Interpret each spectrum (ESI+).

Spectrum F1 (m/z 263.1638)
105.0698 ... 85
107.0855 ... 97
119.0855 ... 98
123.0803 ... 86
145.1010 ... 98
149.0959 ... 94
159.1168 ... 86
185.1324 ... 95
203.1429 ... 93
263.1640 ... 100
Composition C16H23O3+; not identified further. Retention time: 311 s.
Fragment ions: 105.0698 = C8H9+; 107.0855 = C8H11+; 119.0855 = C9H11+; 123.0803 = C8H11O+; 145.1010 = C11H13+; 149.0959 = C10H13O+; 159.1168 = C12H15+; 185.1324 = C14H17+ (C2H6O3 lost); 203.1429 = C14H19O+ (C2H4O2 lost); 263.1640 = C16H23O3+ precursor

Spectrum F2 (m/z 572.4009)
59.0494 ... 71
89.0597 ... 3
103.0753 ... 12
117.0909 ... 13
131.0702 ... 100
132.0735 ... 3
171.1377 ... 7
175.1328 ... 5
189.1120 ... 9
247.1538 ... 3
Likely formula C27H54O11 ([M+NH4]+, ion C27H58NO11+). Retention time: 313 s.
Structure candidates for C27H54O11 [M+NH4]+, most likely first: CC(O)COC(C)COC(C)COC(C)COC(C)COC(C)COC(C)COC(C)COC(C)C(=O)O (in silico) 0.10; CC(O)COC(C)COC(C)COC(C)C(=O)OC(C)COC(C)COC(C)COC(C)COC(C)CO 0.08; CC(O)COC(C)COC(C)COC(C)COC(C)COC(C)COC(C)COC(C)COCCC(=O)O 0.07; not listed 0.75
Fragment ions: 59.0494 = C3H7O+; 103.0753 = C5H11O2+; 117.0909 = C6H13O2+; 131.0702 = C6H11O3+; 171.1377 = C10H19O2+; 175.1328 = C9H19O3+; 189.1120 = C9H17O4+

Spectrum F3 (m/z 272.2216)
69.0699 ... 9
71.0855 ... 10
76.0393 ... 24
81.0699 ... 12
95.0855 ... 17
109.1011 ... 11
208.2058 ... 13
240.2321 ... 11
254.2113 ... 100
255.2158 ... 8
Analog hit: 3-hydroxytetradecanoyl glycine | CCCCCCCCCCCC(O)CC(=O)NCC(=O)O | [M+H]+ | delta -30.0106 | -CH2O. Ion C15H30NO3+, neutral C15H29NO3. Treat the relationship as a lead only. Retention time: 313 s.
Fragment ions: 69.0699 = C5H9+; 71.0855 = C5H11+; 76.0393 = C2H6NO2+; 81.0699 = C6H9+; 95.0855 = C7H11+; 109.1011 = C8H13+; 208.2058 = C14H26N+ (CH2O2 + H2O lost); 254.2113 = C15H28NO2+ (H2O lost)

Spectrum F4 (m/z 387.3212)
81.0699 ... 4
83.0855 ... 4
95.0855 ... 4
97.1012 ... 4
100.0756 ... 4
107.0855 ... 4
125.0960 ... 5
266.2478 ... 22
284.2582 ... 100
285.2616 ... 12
Likely formula C21H42N2O4 ([M+H]+, ion C21H43N2O4+). Likely class: Carboxylic acids and derivatives. Retention time: 316 s.
Structure candidates for C21H42N2O4 [M+H]+, most likely first: CCCCCCCCCCCC(O)CC(=O)NCCC[N+](C)(C)CC(=O)[O-] (in silico) 0.07; C[N+](C)(CCCNC(=O)CCCCCCCCCCCCCO)CC(=O)[O-] (in silico) 0.03; not listed 0.90
Fragment ions: 83.0855 = C6H11+; 95.0855 = C7H11+; 100.0756 = C5H10NO+; 125.0960 = C8H13O+; 266.2478 = C17H32NO+; 284.2582 = C17H34NO2+

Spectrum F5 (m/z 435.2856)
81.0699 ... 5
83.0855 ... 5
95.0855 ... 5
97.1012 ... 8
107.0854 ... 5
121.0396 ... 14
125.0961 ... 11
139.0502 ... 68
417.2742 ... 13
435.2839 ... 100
Composition C24H39N2O5+; not identified further. Retention time: 318 s.
Fragment ions: 81.0699 = C6H9+; 83.0855 = C6H11+; 95.0855 = C7H11+; 97.1012 = C7H13+; 107.0854 = C8H11+; 121.0396 = C6H5N2O+; 125.0961 = C8H13O+; 139.0502 = C6H7N2O2+; 417.2742 = C24H37N2O4+ (H2O lost); 435.2839 = C24H39N2O5+ precursor

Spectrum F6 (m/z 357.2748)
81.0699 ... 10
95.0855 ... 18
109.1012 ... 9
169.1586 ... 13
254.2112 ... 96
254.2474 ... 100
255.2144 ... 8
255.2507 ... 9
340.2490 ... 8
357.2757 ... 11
Tentative composition C19H37N2O4+. Retention time: 320 s.
Fragment ions: 81.0699 = C6H9+; 95.0855 = C7H11+; 109.1012 = C8H13+; 169.1586 = C11H21O+; 254.2112 = C15H28NO2+; 254.2474 = C16H32NO+; 340.2490 = C19H34NO4+ (NH3 lost); 357.2757 = C19H37N2O4+ precursor

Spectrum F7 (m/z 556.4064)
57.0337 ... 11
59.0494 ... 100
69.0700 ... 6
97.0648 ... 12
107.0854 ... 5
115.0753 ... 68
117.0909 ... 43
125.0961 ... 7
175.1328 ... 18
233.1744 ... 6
Likely formula C27H54O10 ([M+NH4]+, ion C27H58NO10+). Likely class: Organooxygen compounds. Retention time: 320 s.
Structure candidates for C27H54O10 [M+NH4]+, most likely first: CC(O)COC(C)COC(C)COC(C)COC(C)COC(C)COC(C)COC(C)COCC1CO1 (in silico) 0.11; CC(CO)OCC(C)OCC(C)OCC(C)OCC(C)OCC(C)OCC(C)OCC(C)OCC1CO1 (in silico) 0.03; not listed 0.86
Fragment ions: 57.0337 = C3H5O+; 59.0494 = C3H7O+; 69.0700 = C5H9+; 97.0648 = C6H9O+; 107.0854 = C8H11+; 115.0753 = C6H11O2+; 117.0909 = C6H13O2+; 125.0961 = C8H13O+; 175.1328 = C9H19O3+; 233.1744 = C12H25O4+

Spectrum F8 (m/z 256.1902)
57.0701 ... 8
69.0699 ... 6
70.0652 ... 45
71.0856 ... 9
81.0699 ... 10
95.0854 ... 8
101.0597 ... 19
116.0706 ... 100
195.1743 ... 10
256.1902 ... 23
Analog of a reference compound (CCCCCCCCC(=O)NC(CCC)C(=O)O); mass difference -2.0157, -H2. Likely C14H25NO3, observed as [M+H]+. The link is tentative. Retention time: 322 s.
Fragment ions: 57.0701 = C4H9+; 69.0699 = C5H9+; 70.0652 = C4H8N+; 71.0856 = C5H11+; 81.0699 = C6H9+; 95.0854 = C7H11+; 116.0706 = C5H10NO2+; 256.1902 = C14H26NO3+ precursor

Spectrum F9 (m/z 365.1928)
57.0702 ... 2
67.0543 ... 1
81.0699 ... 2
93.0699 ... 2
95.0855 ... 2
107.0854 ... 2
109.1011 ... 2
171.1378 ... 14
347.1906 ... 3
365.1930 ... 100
Likely formula C18H30O6 ([M+Na]+, ion C18H30NaO6+). Retention time: 323 s.
Fragment ions: 57.0702 = C4H9+; 67.0543 = C5H7+; 81.0699 = C6H9+; 93.0699 = C7H9+; 95.0855 = C7H11+; 107.0854 = C8H11+; 109.1011 = C8H13+; 171.1378 = C10H19O2+; 365.1930 = C18H30NaO6+ precursor

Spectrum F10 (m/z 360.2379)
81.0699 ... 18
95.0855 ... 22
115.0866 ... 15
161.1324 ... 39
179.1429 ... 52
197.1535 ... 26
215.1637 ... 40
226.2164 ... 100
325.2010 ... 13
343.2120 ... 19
Tentative composition C18H34NO6+. Retention time: 323 s.
Fragment ions: 81.0699 = C6H9+; 95.0855 = C7H11+; 161.1324 = C12H17+; 179.1429 = C12H19O+; 197.1535 = C12H21O2+; 215.1637 = C12H23O3+; 226.2164 = C14H28NO+; 325.2010 = C18H29O5+ (H2O + NH3 lost); 343.2120 = C18H31O6+ (NH3 lost)

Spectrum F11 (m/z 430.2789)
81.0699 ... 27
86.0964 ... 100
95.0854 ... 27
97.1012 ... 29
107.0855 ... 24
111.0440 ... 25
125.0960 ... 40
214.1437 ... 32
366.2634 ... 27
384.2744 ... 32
Likely formula C22H39NO7 ([M+H]+, ion C22H40NO7+). Retention time: 323 s.
Fragment ions: 81.0699 = C6H9+; 86.0964 = C5H12N+; 95.0854 = C7H11+; 97.1012 = C7H13+; 107.0855 = C8H11+; 111.0440 = C6H7O2+; 125.0960 = C8H13O+; 214.1437 = C11H20NO3+; 366.2634 = C21H36NO4+ (CH2O2 + H2O lost); 384.2744 = C21H38NO5+ (CH2O2 lost)

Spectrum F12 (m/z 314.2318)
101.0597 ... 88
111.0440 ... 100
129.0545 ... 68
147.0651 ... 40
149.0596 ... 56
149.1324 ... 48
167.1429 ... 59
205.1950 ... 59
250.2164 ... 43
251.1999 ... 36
Tentative composition C17H32NO4+. Retention time: 324 s.
Fragment ions: 101.0597 = C5H9O2+; 111.0440 = C6H7O2+; 129.0545 = C6H9O3+; 147.0651 = C6H11O4+; 149.0596 = C9H9O2+; 149.1324 = C11H17+; 167.1429 = C11H19O+; 205.1950 = C15H25+; 250.2164 = C16H28NO+ (CH2O2 + H2O lost); 251.1999 = C16H27O2+ (CH5NO2 lost)

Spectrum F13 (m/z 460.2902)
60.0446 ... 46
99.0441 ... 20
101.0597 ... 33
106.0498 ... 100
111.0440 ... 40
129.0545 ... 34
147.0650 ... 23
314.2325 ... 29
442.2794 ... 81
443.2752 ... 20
Composition C23H42NO8+; not identified further. Retention time: 327 s.
Fragment ions: 60.0446 = C2H6NO+; 99.0441 = C5H7O2+; 101.0597 = C5H9O2+; 106.0498 = C3H8NO3+; 111.0440 = C6H7O2+; 129.0545 = C6H9O3+; 147.0650 = C6H11O4+; 314.2325 = C17H32NO4+; 442.2794 = C23H40NO7+ (H2O lost)

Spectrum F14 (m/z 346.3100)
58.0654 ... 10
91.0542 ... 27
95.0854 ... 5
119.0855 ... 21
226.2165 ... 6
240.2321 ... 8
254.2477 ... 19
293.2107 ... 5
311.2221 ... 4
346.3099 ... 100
Composition C23H40NO+; not identified further. Retention time: 327 s.
Fragment ions: 58.0654 = C3H8N+; 91.0542 = C7H7+; 95.0854 = C7H11+; 119.0855 = C9H11+; 226.2165 = C14H28NO+; 240.2321 = C15H30NO+; 254.2477 = C16H32NO+ (C7H8 lost); 346.3099 = C23H40NO+ precursor

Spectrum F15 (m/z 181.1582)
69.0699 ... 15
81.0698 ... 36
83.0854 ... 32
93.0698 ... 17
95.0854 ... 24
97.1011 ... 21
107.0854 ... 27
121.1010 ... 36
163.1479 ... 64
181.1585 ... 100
Composition C12H21O+; not identified further. Retention time: 331 s.
Fragment ions: 69.0699 = C5H9+; 81.0698 = C6H9+; 83.0854 = C6H11+ (C6H10O lost); 93.0698 = C7H9+ (C5H12O lost); 95.0854 = C7H11+ (C5H10O lost); 97.1011 = C7H13+ (C5H8O lost); 107.0854 = C8H11+ (C4H10O lost); 121.1010 = C9H13+ (C3H8O lost); 163.1479 = C12H19+ (H2O lost); 181.1585 = C12H21O+ precursor

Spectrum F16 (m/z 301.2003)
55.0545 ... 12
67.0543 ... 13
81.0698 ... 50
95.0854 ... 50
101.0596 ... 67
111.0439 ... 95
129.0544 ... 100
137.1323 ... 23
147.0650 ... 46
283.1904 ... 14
Composition C16H29O5+; not identified further. Retention time: 332 s.
Fragment ions: 55.0545 = C4H7+; 67.0543 = C5H7+; 81.0698 = C6H9+; 95.0854 = C7H11+; 101.0596 = C5H9O2+; 111.0439 = C6H7O2+; 129.0544 = C6H9O3+; 137.1323 = C10H17+; 147.0650 = C6H11O4+; 283.1904 = C16H27O4+ (H2O lost)

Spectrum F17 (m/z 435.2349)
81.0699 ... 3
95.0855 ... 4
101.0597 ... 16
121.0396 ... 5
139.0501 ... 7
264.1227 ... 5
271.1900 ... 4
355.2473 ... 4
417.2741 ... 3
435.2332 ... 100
Composition C22H36NaO7+; not identified further. This ion alone may not settle the call. Retention time: 333 s.
Fragment ions: 81.0699 = C6H9+; 95.0855 = C7H11+; 101.0597 = C5H9O2+; 271.1900 = C15H27O4+; 355.2473 = C20H35O5+ (C2HNaO2 lost); 435.2332 = C22H36NaO7+ precursor

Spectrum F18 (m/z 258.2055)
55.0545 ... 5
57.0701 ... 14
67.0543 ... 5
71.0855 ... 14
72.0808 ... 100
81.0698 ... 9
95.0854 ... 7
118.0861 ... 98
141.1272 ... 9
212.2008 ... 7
Level 2: C14H27NO3 | [M+H]+ | CCCCCCCCC(=O)NC(CCC)C(=O)O A positional isomer or stereoisomer could give the same spectrum. Retention time: 334 s.
Fragment ions: 55.0545 = C4H7+; 57.0701 = C4H9+ from *CCCC; 67.0543 = C5H7+; 71.0855 = C5H11+ from *CCCCC; 72.0808 = C4H10N+; 81.0698 = C6H9+; 95.0854 = C7H11+; 118.0861 = C5H12NO2+ from *NC(CCC)C(=O)O; 141.1272 = C9H17O+ from *C(=O)CCCCCCCC; 212.2008 = C13H26NO+ (CH2O2 lost)

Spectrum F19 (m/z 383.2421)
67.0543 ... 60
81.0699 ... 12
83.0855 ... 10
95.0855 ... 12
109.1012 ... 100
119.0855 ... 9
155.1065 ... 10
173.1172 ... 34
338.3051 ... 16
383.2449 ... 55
Unknown. Retention time: 337 s.

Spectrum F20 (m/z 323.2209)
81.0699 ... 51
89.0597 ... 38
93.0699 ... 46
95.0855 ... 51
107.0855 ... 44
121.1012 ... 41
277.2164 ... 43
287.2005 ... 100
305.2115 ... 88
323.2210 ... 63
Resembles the [M+H-2H2O]+ spectrum of FA 18:2;O3 (m/z 293.2111); the precursor differs by +CH2O. That gives C19H31O4+. The scaffold is a hypothesis. Retention time: 338 s.
Fragment ions: 81.0699 = C6H9+; 93.0699 = C7H9+; 95.0855 = C7H11+; 107.0855 = C8H11+; 121.1012 = C9H13+; 277.2164 = C18H29O2+ (CH2O2 lost); 287.2005 = C19H27O2+ (2 H2O lost); 305.2115 = C19H29O3+ (H2O lost); 323.2210 = C19H31O4+ precursor

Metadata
Source given for the study: built environment
Instrument: Q Exactive
Method: C18 positive ESI Q Exactive Plus
Surface location: stair_handrail
Extract: 50% ethanol
Setting: office building
Material: metal surface swab
Dataset: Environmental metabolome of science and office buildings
